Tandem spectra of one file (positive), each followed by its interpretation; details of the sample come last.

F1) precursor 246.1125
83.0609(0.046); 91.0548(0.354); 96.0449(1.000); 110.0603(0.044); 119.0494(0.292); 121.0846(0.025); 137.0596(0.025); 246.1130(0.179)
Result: Ion formula C14H16NO3+; adduct and structure open. Retention 123 s.
Peak formulas, by exact mass: 91.0548 C7H7+ | 96.0449 C5H6NO+ | 110.0603 C6H8NO+ | 119.0494 C8H7O+ | 246.1130 C14H16NO3+ (precursor)

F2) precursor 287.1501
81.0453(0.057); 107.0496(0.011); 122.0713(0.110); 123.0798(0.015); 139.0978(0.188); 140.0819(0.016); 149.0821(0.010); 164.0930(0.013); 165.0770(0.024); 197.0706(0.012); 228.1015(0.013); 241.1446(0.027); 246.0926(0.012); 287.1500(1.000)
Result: Likely formula C15H18N4O2 ([M+H]+, ion C15H19N4O2+). Retention 125 s.
Peak formulas, by exact mass: 81.0453 C4H5N2+ | 107.0496 C7H7O+ | 122.0713 C6H8N3+ | 123.0798 C8H11O+ | 139.0978 C6H11N4+ | 140.0819 C6H10N3O+ | 149.0821 C7H9N4+ | 165.0770 C7H9N4O+ | 197.0706 C12H9N2O+ (loss of C3H10N2O) | 228.1015 C14H14NO2+ (loss of CH5N3) | 241.1446 C14H17N4+ (loss of CH2O2) | 287.1500 C15H19N4O2+ (precursor)
Possible structures for C15H18N4O2 [M+H]+ (probability): Cc1ncc(CNC(=O)C(O)Cc2ccccc2)c(N)n1 (in silico) (0.23) | other (0.77)

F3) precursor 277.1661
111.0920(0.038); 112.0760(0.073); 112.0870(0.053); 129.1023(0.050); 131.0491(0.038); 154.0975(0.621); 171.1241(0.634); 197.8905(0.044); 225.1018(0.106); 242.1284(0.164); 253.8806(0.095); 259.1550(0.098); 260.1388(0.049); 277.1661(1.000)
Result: Tentative composition C14H21N4O2+. Retention 77 s.
Peak formulas, by exact mass: 111.0920 C6H11N2+ | 112.0760 C6H10NO+ | 112.0870 C5H10N3+ | 129.1023 C6H13N2O+ | 131.0491 C9H7O+ | 154.0975 C7H12N3O+ | 171.1241 C7H15N4O+ | 242.1284 C14H16N3O+ (loss of H2O + NH3) | 259.1550 C14H19N4O+ (loss of H2O) | 260.1388 C14H18N3O2+ (loss of NH3) | 277.1661 C14H21N4O2+ (precursor)

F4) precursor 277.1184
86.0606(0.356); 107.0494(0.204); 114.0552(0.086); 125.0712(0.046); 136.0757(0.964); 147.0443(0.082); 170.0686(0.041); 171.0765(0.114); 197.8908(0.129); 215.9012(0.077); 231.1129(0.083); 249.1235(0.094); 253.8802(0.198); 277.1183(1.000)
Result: Ion formula C14H17N2O4+; adduct and structure open. Likely class: Carboxylic acids and derivatives. Retention 117 s.
Peak formulas, by exact mass: 86.0606 C4H8NO+ | 107.0494 C7H7O+ | 114.0552 C5H8NO2+ | 125.0712 C6H9N2O+ | 136.0757 C8H10NO+ | 147.0443 C9H7O2+ | 171.0765 C7H11N2O3+ | 231.1129 C13H15N2O2+ (loss of CH2O2) | 249.1235 C13H17N2O3+ (loss of CO) | 277.1183 C14H17N2O4+ (precursor)

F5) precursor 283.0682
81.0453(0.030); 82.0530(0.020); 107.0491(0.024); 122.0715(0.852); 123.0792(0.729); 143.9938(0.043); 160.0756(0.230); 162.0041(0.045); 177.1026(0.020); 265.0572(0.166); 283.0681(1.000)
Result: Likely formula C11H14N4OS2 ([M+H]+, ion C11H15N4OS2+). Retention 97 s.
Peak formulas, by exact mass: 122.0715 C6H8N3+ | 123.0792 C6H9N3+• | 143.9938 C5H6NS2+ | 160.0756 C10H10NO+ | 162.0041 C5H8NOS2+ | 265.0572 C11H13N4S2+ (loss of H2O) | 283.0681 C11H15N4OS2+ (precursor)
Possible structures for C11H14N4OS2 [M+H]+ (probability): Cc1ncc(Cn2c(C)c(CO)sc2=S)c(N)n1 (in silico) (0.23) | other (0.77)

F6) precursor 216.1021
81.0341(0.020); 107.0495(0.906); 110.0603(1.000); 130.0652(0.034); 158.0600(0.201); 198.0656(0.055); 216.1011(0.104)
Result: Likely formula C13H13NO2 ([M+H]+, ion C13H14NO2+). Retention 78 s.
Peak formulas, by exact mass: 107.0495 C7H7O+ | 110.0603 C6H8NO+ | 158.0600 C10H8NO+ (loss of C3H6O) | 216.1011 C13H14NO2+ (precursor)

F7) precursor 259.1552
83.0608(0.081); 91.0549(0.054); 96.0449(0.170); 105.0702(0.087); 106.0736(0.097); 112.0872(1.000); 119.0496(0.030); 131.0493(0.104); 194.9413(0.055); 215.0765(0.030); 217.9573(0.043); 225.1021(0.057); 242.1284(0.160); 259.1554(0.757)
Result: Tentative composition C14H19N4O+. Retention 97 s.
Peak formulas, by exact mass: 83.0608 C4H7N2+ | 91.0549 C7H7+ | 96.0449 C5H6NO+ | 105.0702 C8H9+ | 112.0872 C5H10N3+ | 131.0493 C9H7O+ | 242.1284 C14H16N3O+ (loss of NH3) | 259.1554 C14H19N4O+ (precursor)
Possible structures for C14H18N4O [M+H]+ (probability): 3-amino-N-[2-(1H-imidazol-5-yl)ethyl]-3-phenylpropanamide, NC(CC(=O)NCCc1cnc[nH]1)c1ccccc1 (0.13) | 2-amino-N-[2-(1H-imidazol-5-yl)ethyl]-3-phenylpropanamide, NC(Cc1ccccc1)C(=O)NCCc1cnc[nH]1 (0.04) | other (0.83)

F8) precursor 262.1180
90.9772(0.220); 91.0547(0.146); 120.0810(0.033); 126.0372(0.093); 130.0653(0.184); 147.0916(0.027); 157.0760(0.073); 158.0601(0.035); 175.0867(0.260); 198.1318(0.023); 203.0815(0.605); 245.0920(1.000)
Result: Ion formula C13H16N3O3+; adduct and structure open. Retention 139 s.
Peak formulas, by exact mass: 91.0547 C7H7+ | 130.0653 C9H8N+ | 157.0760 C10H9N2+ | 175.0867 C10H11N2O+ (loss of C3H5NO2) | 203.0815 C11H11N2O2+ (loss of C2H5NO) | 245.0920 C13H13N2O3+ (loss of NH3)

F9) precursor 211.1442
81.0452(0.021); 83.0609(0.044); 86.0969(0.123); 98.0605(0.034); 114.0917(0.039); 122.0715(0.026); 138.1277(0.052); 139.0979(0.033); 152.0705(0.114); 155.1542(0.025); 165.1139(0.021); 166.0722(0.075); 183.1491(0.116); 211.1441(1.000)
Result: Likely formula C11H18N2O2 ([M+H]+, ion C11H19N2O2+). Likely class: Carboxylic acids and derivatives. Retention 55 s.
Peak formulas, by exact mass: 81.0452 C4H5N2+ | 83.0609 C4H7N2+ | 86.0969 C5H12N+ | 98.0605 C5H8NO+ | 114.0917 C6H12NO+ (loss of C5H7NO) | 138.1277 C9H16N+ (loss of C2H3NO2) | 152.0705 C8H10NO2+ (loss of C3H9N) | 155.1542 C9H19N2+ (loss of C2O2) | 165.1139 C10H15NO+• | 183.1491 C10H19N2O+ (loss of CO) | 211.1441 C11H19N2O2+ (precursor)
Possible structures for C11H18N2O2 [M+H]+ (probability): Cyclo(proline-leucine), CC(C)CC1NC(=O)C2CCCN2C1=O (0.36) | other (0.64)

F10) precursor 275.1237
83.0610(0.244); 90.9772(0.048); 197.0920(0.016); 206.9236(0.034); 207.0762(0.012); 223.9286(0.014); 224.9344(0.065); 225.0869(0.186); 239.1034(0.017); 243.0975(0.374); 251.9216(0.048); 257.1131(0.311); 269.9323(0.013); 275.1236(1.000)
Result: Tentative composition C11H19N2O6+. Retention 41 s.
Peak formulas, by exact mass: 83.0610 C4H7N2+ | 197.0920 C9H13N2O3+ (loss of C2H6O3) | 225.0869 C10H13N2O4+ (loss of CH6O2) | 239.1034 C11H15N2O4+ (loss of 2 H2O) | 243.0975 C10H15N2O5+ (loss of CH4O) | 257.1131 C11H17N2O5+ (loss of H2O) | 275.1236 C11H19N2O6+ (precursor)

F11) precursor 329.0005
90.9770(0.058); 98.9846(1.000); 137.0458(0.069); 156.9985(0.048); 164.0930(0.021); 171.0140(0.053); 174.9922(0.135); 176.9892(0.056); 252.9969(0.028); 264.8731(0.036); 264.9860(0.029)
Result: Likely formula C10H14N2O4S2 ([M+K]+, ion C10H14KN2O4S2+). Likely class: Benzene and substituted derivatives. Retention 61 s.
Peak formulas, by exact mass: 98.9846 C2H4KO2+ | 156.9985 C3H9O3S2+ | 171.0140 C4H11O3S2+ | 176.9892 C6H6KN2S+

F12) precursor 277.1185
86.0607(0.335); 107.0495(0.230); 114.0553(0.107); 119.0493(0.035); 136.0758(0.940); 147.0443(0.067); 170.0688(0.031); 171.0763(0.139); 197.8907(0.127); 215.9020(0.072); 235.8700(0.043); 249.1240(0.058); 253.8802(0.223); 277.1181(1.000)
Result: Ion formula C14H17N2O4+; adduct and structure open. Likely class: Carboxylic acids and derivatives. Retention 122 s.
Peak formulas, by exact mass: 86.0607 C4H8NO+ | 107.0495 C7H7O+ | 114.0553 C5H8NO2+ | 136.0758 C8H10NO+ | 147.0443 C9H7O2+ | 171.0763 C7H11N2O3+ | 249.1240 C13H17N2O3+ (loss of CO) | 277.1181 C14H17N2O4+ (precursor)

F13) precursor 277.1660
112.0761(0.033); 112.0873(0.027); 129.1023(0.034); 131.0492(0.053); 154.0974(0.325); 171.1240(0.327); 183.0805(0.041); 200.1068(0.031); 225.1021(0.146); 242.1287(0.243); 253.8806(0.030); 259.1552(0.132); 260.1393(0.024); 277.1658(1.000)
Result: Tentative composition C14H21N4O2+. Retention 72 s.
Peak formulas, by exact mass: 112.0761 C6H10NO+ | 112.0873 C5H10N3+ | 129.1023 C6H13N2O+ | 131.0492 C9H7O+ | 154.0974 C7H12N3O+ | 171.1240 C7H15N4O+ | 200.1068 C13H14NO+ (loss of CH7N3O) | 242.1287 C14H16N3O+ (loss of H2O + NH3) | 259.1552 C14H19N4O+ (loss of H2O) | 260.1393 C14H18N3O2+ (loss of NH3) | 277.1658 C14H21N4O2+ (precursor)

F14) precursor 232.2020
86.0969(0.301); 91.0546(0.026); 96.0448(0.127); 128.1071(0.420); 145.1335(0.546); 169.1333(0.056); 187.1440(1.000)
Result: Likely formula C11H22N2O2 ([M+NH4]+, ion C11H26N3O2+). Likely class: Carboxylic acids and derivatives. Retention 94 s.
Peak formulas, by exact mass: 86.0969 C5H12N+ | 96.0448 C5H6NO+ | 128.1071 C7H14NO+ | 145.1335 C7H17N2O+ (loss of C4H9NO) | 169.1333 C9H17N2O+ (loss of C2H9NO) | 187.1440 C9H19N2O2+ (loss of C2H7N)

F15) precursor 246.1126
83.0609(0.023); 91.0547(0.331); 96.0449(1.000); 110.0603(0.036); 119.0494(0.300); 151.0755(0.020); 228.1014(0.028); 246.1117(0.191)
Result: Ion formula C14H16NO3+; adduct and structure open. Retention 140 s.
Peak formulas, by exact mass: 91.0547 C7H7+ | 96.0449 C5H6NO+ | 119.0494 C8H7O+ | 246.1117 C14H16NO3+ (precursor)

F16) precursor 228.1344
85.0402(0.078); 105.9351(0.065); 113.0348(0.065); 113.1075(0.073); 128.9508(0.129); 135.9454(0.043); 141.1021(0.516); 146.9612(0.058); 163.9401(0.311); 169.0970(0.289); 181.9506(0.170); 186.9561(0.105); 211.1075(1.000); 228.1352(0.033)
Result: Likely formula C10H17N3O3 ([M+H]+, ion C10H18N3O3+). Likely class: Carboxylic acids and derivatives. Retention 98 s.
Peak formulas, by exact mass: 85.0402 C3H5N2O+ | 113.0348 C4H5N2O2+ | 113.1075 C6H13N2+ | 141.1021 C7H13N2O+ (loss of C3H5NO2) | 169.0970 C8H13N2O2+ (loss of C2H5NO) | 211.1075 C10H15N2O3+ (loss of NH3) | 228.1352 C10H18N3O3+ (precursor)
Possible structures for C10H17N3O3 [M+H]+ (probability): CC(C)CC1NC(=O)C(CC(N)=O)NC1=O (0.22) | Cordycedipeptide A, CCC(C)C1NC(=O)C(CC(N)=O)NC1=O (0.09) | other (0.69)

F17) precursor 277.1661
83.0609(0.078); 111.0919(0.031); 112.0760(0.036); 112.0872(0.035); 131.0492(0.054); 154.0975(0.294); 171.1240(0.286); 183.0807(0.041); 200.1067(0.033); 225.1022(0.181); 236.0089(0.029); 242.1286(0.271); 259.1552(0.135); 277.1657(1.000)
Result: Tentative composition C14H21N4O2+. Retention 48 s.
Peak formulas, by exact mass: 83.0609 C4H7N2+ | 111.0919 C6H11N2+ | 112.0760 C6H10NO+ | 112.0872 C5H10N3+ | 131.0492 C9H7O+ | 154.0975 C7H12N3O+ | 171.1240 C7H15N4O+ | 200.1067 C13H14NO+ (loss of CH7N3O) | 242.1286 C14H16N3O+ (loss of H2O + NH3) | 259.1552 C14H19N4O+ (loss of H2O) | 277.1657 C14H21N4O2+ (precursor)

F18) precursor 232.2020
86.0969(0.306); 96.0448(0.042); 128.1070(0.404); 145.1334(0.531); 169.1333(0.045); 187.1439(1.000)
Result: Likely formula C11H22N2O2 ([M+NH4]+, ion C11H26N3O2+). Likely class: Carboxylic acids and derivatives. Retention 104 s.
Peak formulas, by exact mass: 86.0969 C5H12N+ | 96.0448 C5H6NO+ | 128.1070 C7H14NO+ | 145.1334 C7H17N2O+ (loss of C4H9NO) | 169.1333 C9H17N2O+ (loss of C2H9NO) | 187.1439 C9H19N2O2+ (loss of C2H7N)

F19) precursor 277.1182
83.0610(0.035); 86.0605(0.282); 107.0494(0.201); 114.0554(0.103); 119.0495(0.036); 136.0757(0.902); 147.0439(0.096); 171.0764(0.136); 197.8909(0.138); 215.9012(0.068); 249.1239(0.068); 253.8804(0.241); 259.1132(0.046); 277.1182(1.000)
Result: Ion formula C14H17N2O4+; adduct and structure open. Likely class: Carboxylic acids and derivatives. Retention 128 s.
Peak formulas, by exact mass: 86.0605 C4H8NO+ | 107.0494 C7H7O+ | 114.0554 C5H8NO2+ | 136.0757 C8H10NO+ | 147.0439 C9H7O2+ | 171.0764 C7H11N2O3+ | 249.1239 C13H17N2O3+ (loss of CO) | 277.1182 C14H17N2O4+ (precursor)

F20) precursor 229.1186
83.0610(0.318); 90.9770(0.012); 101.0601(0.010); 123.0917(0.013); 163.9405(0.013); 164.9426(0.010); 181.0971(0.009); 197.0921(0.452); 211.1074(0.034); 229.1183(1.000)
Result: Tentative composition C10H17N2O4+. Retention 41 s.
Peak formulas, by exact mass: 83.0610 C4H7N2+ | 197.0921 C9H13N2O3+ (loss of CH4O) | 211.1074 C10H15N2O3+ (loss of H2O) | 229.1183 C10H17N2O4+ (precursor)

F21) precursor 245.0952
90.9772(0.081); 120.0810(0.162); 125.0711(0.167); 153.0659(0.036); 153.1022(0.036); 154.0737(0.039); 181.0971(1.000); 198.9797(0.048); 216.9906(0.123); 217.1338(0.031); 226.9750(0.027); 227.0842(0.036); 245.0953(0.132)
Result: Likely formula C10H16N2O3S ([M+H]+, ion C10H17N2O3S+). Likely class: Carboxylic acids and derivatives. Retention 65 s.
Peak formulas, by exact mass: 120.0810 C8H10N+ | 125.0711 C6H9N2O+ | 181.0971 C9H13N2O2+ (loss of CH4OS) | 245.0953 C10H17N2O3S+ (precursor)
Possible structures for C10H16N2O3S [M+H]+ (probability): Cyclo(L-Pro-OMet), C[S+]([O-])CCC1NC(=O)C2CCCN2C1=O (0.24) | other (0.76)

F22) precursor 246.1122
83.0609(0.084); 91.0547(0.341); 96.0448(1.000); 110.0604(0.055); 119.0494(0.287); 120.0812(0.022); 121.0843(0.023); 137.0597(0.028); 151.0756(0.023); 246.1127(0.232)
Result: Ion formula C14H16NO3+; adduct and structure open. Retention 135 s.
Peak formulas, by exact mass: 91.0547 C7H7+ | 96.0448 C5H6NO+ | 110.0604 C6H8NO+ | 119.0494 C8H7O+ | 246.1127 C14H16NO3+ (precursor)

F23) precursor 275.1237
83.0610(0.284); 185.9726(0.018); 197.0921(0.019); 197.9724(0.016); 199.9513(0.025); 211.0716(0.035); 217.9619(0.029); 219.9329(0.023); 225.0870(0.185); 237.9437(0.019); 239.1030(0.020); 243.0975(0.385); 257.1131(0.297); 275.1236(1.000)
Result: Tentative composition C11H19N2O6+. Retention 52 s.
Peak formulas, by exact mass: 83.0610 C4H7N2+ | 197.0921 C9H13N2O3+ (loss of C2H6O3) | 211.0716 C9H11N2O4+ (loss of C2H8O2) | 225.0870 C10H13N2O4+ (loss of CH6O2) | 239.1030 C11H15N2O4+ (loss of 2 H2O) | 243.0975 C10H15N2O5+ (loss of CH4O) | 257.1131 C11H17N2O5+ (loss of H2O) | 275.1236 C11H19N2O6+ (precursor)

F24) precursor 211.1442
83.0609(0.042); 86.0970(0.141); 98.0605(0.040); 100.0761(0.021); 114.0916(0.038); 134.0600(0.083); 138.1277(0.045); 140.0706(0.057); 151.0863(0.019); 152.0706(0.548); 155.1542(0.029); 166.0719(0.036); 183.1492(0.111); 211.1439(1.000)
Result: Ion formula C11H19N2O2+; adduct and structure open. Likely class: Carboxylic acids and derivatives. Retention 60 s.
Peak formulas, by exact mass: 83.0609 C4H7N2+ | 86.0970 C5H12N+ | 98.0605 C5H8NO+ | 114.0916 C6H12NO+ (loss of C5H7NO) | 134.0600 C8H8NO+ (loss of C3H11NO) | 138.1277 C9H16N+ (loss of C2H3NO2) | 140.0706 C7H10NO2+ (loss of C4H9N) | 152.0706 C8H10NO2+ (loss of C3H9N) | 155.1542 C9H19N2+ (loss of C2O2) | 183.1492 C10H19N2O+ (loss of CO) | 211.1439 C11H19N2O2+ (precursor)

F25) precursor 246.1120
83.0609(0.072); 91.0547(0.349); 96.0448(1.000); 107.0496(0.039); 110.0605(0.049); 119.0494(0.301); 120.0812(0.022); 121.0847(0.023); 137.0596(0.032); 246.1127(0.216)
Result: Ion formula C14H16NO3+; adduct and structure open. Retention 130 s.
Peak formulas, by exact mass: 91.0547 C7H7+ | 96.0448 C5H6NO+ | 110.0605 C6H8NO+ | 119.0494 C8H7O+ | 246.1127 C14H16NO3+ (precursor)

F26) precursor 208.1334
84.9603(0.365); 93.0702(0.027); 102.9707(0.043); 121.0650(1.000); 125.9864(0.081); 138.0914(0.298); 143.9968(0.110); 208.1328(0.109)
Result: Ion formula C12H18NO2+; adduct and structure open. Likely class: Phenols. Retention 38 s.
Peak formulas, by exact mass: 121.0650 C8H9O+ (loss of C4H9NO) | 138.0914 C8H12NO+ (loss of C4H6O) | 208.1328 C12H18NO2+ (precursor)

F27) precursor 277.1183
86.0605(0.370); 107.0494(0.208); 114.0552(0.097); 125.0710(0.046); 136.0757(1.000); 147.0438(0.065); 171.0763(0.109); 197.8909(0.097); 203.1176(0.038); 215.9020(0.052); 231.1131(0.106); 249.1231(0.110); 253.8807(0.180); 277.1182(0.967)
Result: Ion formula C14H17N2O4+; adduct and structure open. Likely class: Carboxylic acids and derivatives. Retention 112 s.
Peak formulas, by exact mass: 86.0605 C4H8NO+ | 107.0494 C7H7O+ | 114.0552 C5H8NO2+ | 125.0710 C6H9N2O+ | 136.0757 C8H10NO+ | 147.0438 C9H7O2+ | 171.0763 C7H11N2O3+ | 231.1131 C13H15N2O2+ (loss of CH2O2) | 249.1231 C13H17N2O3+ (loss of CO) | 277.1182 C14H17N2O4+ (precursor)

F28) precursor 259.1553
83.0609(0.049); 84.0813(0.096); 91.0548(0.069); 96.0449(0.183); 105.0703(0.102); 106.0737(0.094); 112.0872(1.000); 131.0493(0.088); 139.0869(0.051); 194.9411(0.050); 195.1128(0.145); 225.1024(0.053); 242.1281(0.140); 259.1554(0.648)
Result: Tentative composition C14H19N4O+. Retention 103 s.
Peak formulas, by exact mass: 83.0609 C4H7N2+ | 84.0813 C5H10N+ | 91.0548 C7H7+ | 96.0449 C5H6NO+ | 105.0703 C8H9+ | 112.0872 C5H10N3+ | 131.0493 C9H7O+ | 139.0869 C7H11N2O+ | 242.1281 C14H16N3O+ (loss of NH3) | 259.1554 C14H19N4O+ (precursor)
Possible structures for C14H18N4O [M+H]+ (probability): 3-amino-N-[2-(1H-imidazol-5-yl)ethyl]-3-phenylpropanamide, NC(CC(=O)NCCc1cnc[nH]1)c1ccccc1 (0.13) | 2-amino-N-[2-(1H-imidazol-5-yl)ethyl]-3-phenylpropanamide, NC(Cc1ccccc1)C(=O)NCCc1cnc[nH]1 (0.04) | other (0.83)

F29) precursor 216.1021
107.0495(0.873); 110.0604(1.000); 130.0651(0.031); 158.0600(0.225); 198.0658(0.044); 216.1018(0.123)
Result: Likely formula C13H13NO2 ([M+H]+, ion C13H14NO2+). Retention 73 s.
Peak formulas, by exact mass: 107.0495 C7H7O+ | 110.0604 C6H8NO+ | 158.0600 C10H8NO+ (loss of C3H6O) | 216.1018 C13H14NO2+ (precursor)

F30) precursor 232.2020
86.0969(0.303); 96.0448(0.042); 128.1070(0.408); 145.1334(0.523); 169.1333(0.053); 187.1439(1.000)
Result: Likely formula C11H22N2O2 ([M+NH4]+, ion C11H26N3O2+). Likely class: Carboxylic acids and derivatives. Retention 109 s.
Peak formulas, by exact mass: 86.0969 C5H12N+ | 96.0448 C5H6NO+ | 128.1070 C7H14NO+ | 145.1334 C7H17N2O+ (loss of C4H9NO) | 169.1333 C9H17N2O+ (loss of C2H9NO) | 187.1439 C9H19N2O2+ (loss of C2H7N)

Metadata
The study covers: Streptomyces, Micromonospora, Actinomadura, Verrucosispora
Instrument: Q Exactive
This injection: strain: PTE-031; extract: ethyl acetate; time: 7 days; method: Q Exactive, C18, positive mode; medium: medium A1; material: bacterial culture crude extract
Title: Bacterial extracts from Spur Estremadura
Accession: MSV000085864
